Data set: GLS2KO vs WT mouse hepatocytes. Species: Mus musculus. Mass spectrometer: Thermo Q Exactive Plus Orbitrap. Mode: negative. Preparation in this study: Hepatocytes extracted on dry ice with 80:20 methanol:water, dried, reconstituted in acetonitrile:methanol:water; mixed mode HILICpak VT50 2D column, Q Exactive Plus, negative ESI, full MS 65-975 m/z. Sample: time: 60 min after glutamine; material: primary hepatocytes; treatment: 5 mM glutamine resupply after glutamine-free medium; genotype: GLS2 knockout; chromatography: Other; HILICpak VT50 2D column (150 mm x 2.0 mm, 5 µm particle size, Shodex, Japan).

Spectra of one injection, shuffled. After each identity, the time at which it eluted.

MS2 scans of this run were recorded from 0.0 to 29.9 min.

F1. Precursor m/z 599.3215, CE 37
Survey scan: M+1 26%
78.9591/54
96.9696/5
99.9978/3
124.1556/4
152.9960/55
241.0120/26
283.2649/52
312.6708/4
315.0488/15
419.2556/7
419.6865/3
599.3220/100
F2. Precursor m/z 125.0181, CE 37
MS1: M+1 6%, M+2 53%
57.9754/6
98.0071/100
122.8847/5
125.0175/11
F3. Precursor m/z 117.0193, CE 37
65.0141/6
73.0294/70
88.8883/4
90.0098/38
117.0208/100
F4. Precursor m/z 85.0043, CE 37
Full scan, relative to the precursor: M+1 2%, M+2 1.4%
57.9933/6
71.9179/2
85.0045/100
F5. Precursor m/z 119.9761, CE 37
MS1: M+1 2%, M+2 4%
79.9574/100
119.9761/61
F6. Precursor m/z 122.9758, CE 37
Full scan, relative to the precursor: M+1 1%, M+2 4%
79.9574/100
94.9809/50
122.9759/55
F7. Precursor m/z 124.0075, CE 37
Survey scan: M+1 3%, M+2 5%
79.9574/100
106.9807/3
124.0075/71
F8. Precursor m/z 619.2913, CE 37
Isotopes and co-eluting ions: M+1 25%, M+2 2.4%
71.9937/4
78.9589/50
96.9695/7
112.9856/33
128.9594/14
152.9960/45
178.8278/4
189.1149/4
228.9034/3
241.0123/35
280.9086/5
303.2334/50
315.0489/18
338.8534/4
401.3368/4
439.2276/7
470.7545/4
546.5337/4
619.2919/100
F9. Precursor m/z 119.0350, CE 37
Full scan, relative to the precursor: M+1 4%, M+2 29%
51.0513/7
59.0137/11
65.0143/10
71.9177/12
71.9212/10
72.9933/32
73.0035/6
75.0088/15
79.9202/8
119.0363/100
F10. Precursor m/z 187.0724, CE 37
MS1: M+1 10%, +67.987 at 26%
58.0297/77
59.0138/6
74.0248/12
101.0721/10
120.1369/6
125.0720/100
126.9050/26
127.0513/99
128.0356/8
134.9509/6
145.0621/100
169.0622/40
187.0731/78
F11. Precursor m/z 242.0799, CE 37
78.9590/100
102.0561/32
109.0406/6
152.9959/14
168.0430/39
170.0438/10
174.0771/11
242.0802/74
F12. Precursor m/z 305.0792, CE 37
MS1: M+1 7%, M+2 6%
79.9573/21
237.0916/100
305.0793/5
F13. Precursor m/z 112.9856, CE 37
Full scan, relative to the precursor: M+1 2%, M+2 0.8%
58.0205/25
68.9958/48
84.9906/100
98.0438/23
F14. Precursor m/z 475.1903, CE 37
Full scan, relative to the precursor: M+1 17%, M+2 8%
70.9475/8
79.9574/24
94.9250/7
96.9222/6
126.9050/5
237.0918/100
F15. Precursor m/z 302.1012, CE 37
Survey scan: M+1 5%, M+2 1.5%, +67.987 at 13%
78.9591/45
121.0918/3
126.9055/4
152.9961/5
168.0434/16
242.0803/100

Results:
F1 (599.3215): lysophosphatidylinositol; LPI 18:0; C27H53O12P; [M-H]-. RT = 353 s.
Annotated peaks: m/z 599.3220 C27H52O12P- (precursor); m/z 419.2556 C21H40O6P- (loss of C6H12O6); m/z 315.0488 C9H16O10P-; m/z 283.2649 C18H35O2-; m/z 241.0120 C6H10O8P-; m/z 152.9960 C3H6O5P-; m/z 96.9696 H2O4P-; m/z 78.9591 O3P-
F2 (125.0181): Ion C5H5N2S-, likely [M-H]- of C5H6N2S; structure open. RT = 320 s.
Annotated peaks: m/z 125.0175 C5H5N2S- (precursor); m/z 98.0071 C4H4NS- (loss of HCN); m/z 57.9754 CNS- (loss of C4H5N)
Possible structures for C5H6N2S [M-H]- (probability): 2-isothiocyanato-2-methylpropanenitrile, CC(C)(C#N)N=C=S, p=0.07; CCC(C#N)SC#N (in silico), p=0.04; other, p=0.89
F3 (117.0193): Ion C4H5O4-, likely [M-H]- of C4H6O4; structure open. RT = 468 s.
Annotated peaks: m/z 117.0208 C4H5O4- (precursor); m/z 73.0294 C3H5O2- (loss of CO2)
Possible structures for C4H6O4 [M-H]- (probability): Succinic acid, O=C(O)CCC(=O)O, p=0.08; CC(O)C(=O)C(=O)O, p=0.07; 2-(2-hydroxyoxiran-2-yl)acetic acid, O=C(O)CC1(O)CO1, p=0.06; Methylmalonic acid, CC(C(=O)O)C(=O)O, p=0.04; 3-methoxyoxirane-2-carboxylic acid, COC1OC1C(=O)O, p=0.03; other, p=0.72
F4 (85.0043): Composition C2HN2O2-; not identified further. Another ion of the same compound would help confirm this. Confidence 0.97. RT = 250 s.
Annotated peaks: m/z 85.0045 C2HN2O2- (precursor); m/z 57.9933 CNO2- (loss of HCN)
F5 (119.9761): Ion C2H2NO3S-, likely [M-H]- of C2H3NO3S; structure open. Confidence 0.99. RT = 396 s.
Possible structures for C2H3NO3S [M-H]- (probability): cyanomethanesulfonic acid, N#CCS(=O)(=O)O, p=0.45; 1H-azirine-2-sulfonic acid, O=S(=O)(O)C1=CN1, p=0.03; other, p=0.52
F6 (122.9758): Ion C2H3O4S-, likely [M-H]- of C2H4O4S; structure open. RT = 400 s.
Annotated peaks: m/z 122.9759 C2H3O4S- (precursor); m/z 94.9809 CH3O3S- (loss of CO)
Possible structures for C2H4O4S [M-H]- (probability): Sulfoacetaldehyde, O=CCS(=O)(=O)O, p=0.48; oxirane-2-sulfonic acid, O=S(=O)(O)C1CO1, p=0.04; other, p=0.48
F7 (124.0075): [M-H]- of C2H7NO3S: Taurine, NCCS(=O)(=O)O, or an isomer much like it. Class: Organic sulfonic acids and derivatives. Confidence 0.96. RT = 383 s.
Possible structures for C2H7NO3S [M-H]- (probability): Taurine, NCCS(=O)(=O)O, p=0.48; other, p=0.52
F8 (619.2913): Fragments are those of a lysophosphatidylinositol. Mass fits LPI 20:4, C29H49O12P, as [M-H]-. RT = 353 s.
Annotated peaks: m/z 619.2919 C29H48O12P- (precursor); m/z 315.0489 C9H16O10P-; m/z 303.2334 C20H31O2-; m/z 241.0123 C6H10O8P-; m/z 152.9960 C3H6O5P-; m/z 96.9695 H2O4P-; m/z 78.9589 O3P-
F9 (119.0350): Composition C4H7O4-; not identified further. Confidence 1.00. RT = 324 s.
Annotated peaks: m/z 119.0363 C4H7O4- (precursor); m/z 75.0088 C2H3O3- (loss of C2H4O); m/z 72.9933 C2HO3- (loss of C2H6O); m/z 59.0137 C2H3O2- (loss of C2H4O2)
F10 (187.0724): Level 2: Aceglutamide | C7H12N2O4 | [M-H]- | C(N)(=O)CCC(NC(C)=O)C(=O)O. (Organic acids and derivatives > Carboxylic acids and derivatives). RT = 476 s.
Annotated peaks: m/z 187.0731 C7H11N2O4- (precursor); m/z 169.0622 C7H9N2O3- (loss of H2O); m/z 145.0621 C5H9N2O3- (loss of C2H2O); m/z 128.0356 C5H6NO3- (loss of C2H5NO); m/z 127.0513 C5H7N2O2- (loss of C2H4O2); m/z 125.0720 C6H9N2O- (loss of CH2O3); m/z 101.0721 C4H9N2O- (loss of C3H2O3); m/z 58.0297 C2H4NO- (loss of C5H7NO3)
F11 (242.0799): Composition C7H17NO6P-; not identified further. Confidence 1.00. RT = 318 s.
Annotated peaks: m/z 242.0802 C7H17NO6P- (precursor); m/z 168.0430 C4H11NO4P- (loss of C3H6O2); m/z 152.9959 C3H6O5P- (loss of C4H11NO); m/z 102.0561 C4H8NO2- (loss of C3H9O4P); m/z 78.9590 O3P- (loss of C7H17NO3)
F12 (305.0792): [M-H+HCOONa]- of C8H18N2O4S: 4-(2-Hydroxyethyl)-1-piperazineethanesulfonic acid, O=S(=O)(O)CCN1CCN(CCO)CC1. Another ion of the same compound would help confirm this. Confidence 0.90. RT = 390 s.
Annotated peaks: m/z 305.0793 C9H18N2NaO6S- (precursor); m/z 237.0916 C8H17N2O4S- (loss of CHNaO2)
F13 (112.9856): Ion C2F3O2-, likely [M-H]- of C2HF3O2; structure open. RT = 500 s.
Annotated peaks: m/z 84.9906 CF3O- (loss of CO); m/z 68.9958 CF3- (loss of CO2)
Possible structures for C2HF3O2 [M-H]- (probability): Trifluoroacetic acid, O=C(O)C(F)(F)F, p=0.37; 2,2-difluoro-2-hydroxyacetyl fluoride, O=C(F)C(O)(F)F, p=0.32; fluoro 2,2-difluoroacetate, O=C(OF)C(F)F, p=0.06; trifluoromethyl formate, O=COC(F)(F)F, p=0.03; other, p=0.22
F14 (475.1903): Composition C16H35N4O8S2-; not identified further. Class: Diazinanes. Another ion of the same compound would help confirm this. RT = 391 s
F15 (302.1012): Composition C9H21NO8P-; not identified further. Class: Organic phosphoric acids and derivatives. Confidence 1.00. RT = 243 s.
Annotated peaks: m/z 242.0803 C7H17NO6P- (loss of C2H4O2); m/z 168.0434 C4H11NO4P- (loss of C5H10O4); m/z 152.9961 C3H6O5P- (loss of C6H15NO3); m/z 78.9591 O3P-
Possible structures (probability): Glycero-3-phosphocholine, C[N+](C)(C)CCOP(=O)([O-])OCC(O)CO as [M+HCOO]-, p=0.28; CN(C)CCOP(=O)(O)OCC(O)CO as [M+CH3COO]-, p=0.09; beta-glycerylphosphocholine, C[N+](C)(C)CCOP(=O)([O-])OC(CO)CO as [M+HCOO]-, p=0.05; other, p=0.58
